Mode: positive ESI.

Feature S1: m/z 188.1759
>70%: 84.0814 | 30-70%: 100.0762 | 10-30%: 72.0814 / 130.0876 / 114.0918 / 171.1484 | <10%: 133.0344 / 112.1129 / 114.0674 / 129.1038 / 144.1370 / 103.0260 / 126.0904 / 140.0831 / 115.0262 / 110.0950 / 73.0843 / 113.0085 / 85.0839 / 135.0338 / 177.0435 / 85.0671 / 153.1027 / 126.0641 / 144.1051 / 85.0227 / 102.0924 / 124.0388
Likely formula C9H21N3O ([M+H]+, ion C9H22N3O+). RT 0.2 min.
Peak formulas, by exact mass: 171.1484 C9H19N2O+ | 114.0918 C6H12NO+ | 112.1129 C7H14N+ | 102.0924 C5H12NO+ | 100.0762 C5H10NO+ | 84.0814 C5H10N+ | 72.0814 C4H10N+
Candidates for C9H21N3O [M+H]+, with the chance of each: N1-Acetylspermidine, CC(=O)NCCCNCCCCN 22% | N8-Acetylspermidine, CC(=O)NCCCCNCCCN 9% | not listed 69%

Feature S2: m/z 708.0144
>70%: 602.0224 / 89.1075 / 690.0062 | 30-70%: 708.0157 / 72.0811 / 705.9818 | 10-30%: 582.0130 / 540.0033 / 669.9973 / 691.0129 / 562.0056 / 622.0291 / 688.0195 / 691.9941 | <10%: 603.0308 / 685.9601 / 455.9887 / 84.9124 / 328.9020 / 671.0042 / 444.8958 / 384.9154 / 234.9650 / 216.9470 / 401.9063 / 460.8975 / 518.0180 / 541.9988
Best formula C22H17BrF3N7O12 as [M+H]+; not identified further. RT 0.2 min.
Peak formulas, by exact mass: 708.0157 C22H18BrF3N7O12+ precursor | 691.9941 C22H16BrF3N6O12+• | 691.0129 C22H17BrF3N7O11+• | 690.0062 C22H16BrF3N7O11+ | 622.0291 C20H18BrF3N6O9+• | 603.0308 C20H18BrF2N6O9+ | 234.9650 C2HF2N2O9+ | 89.1075 C4H13N2+ | 72.0811 C4H10N+

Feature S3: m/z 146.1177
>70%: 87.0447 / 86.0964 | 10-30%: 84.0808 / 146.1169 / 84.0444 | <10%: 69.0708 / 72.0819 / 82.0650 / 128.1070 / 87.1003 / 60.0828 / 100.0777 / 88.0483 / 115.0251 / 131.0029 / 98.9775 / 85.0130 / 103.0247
The ion is C7H16NO2+. RT 0.3 min.
Peak formulas, by exact mass: 146.1169 C7H16NO2+ precursor | 128.1070 C7H14NO+ | 87.0447 C4H7O2+ | 86.0964 C5H12N+ | 84.0808 C5H10N+ | 84.0444 C4H6NO+ | 82.0650 C5H8N+ | 69.0708 C5H9+
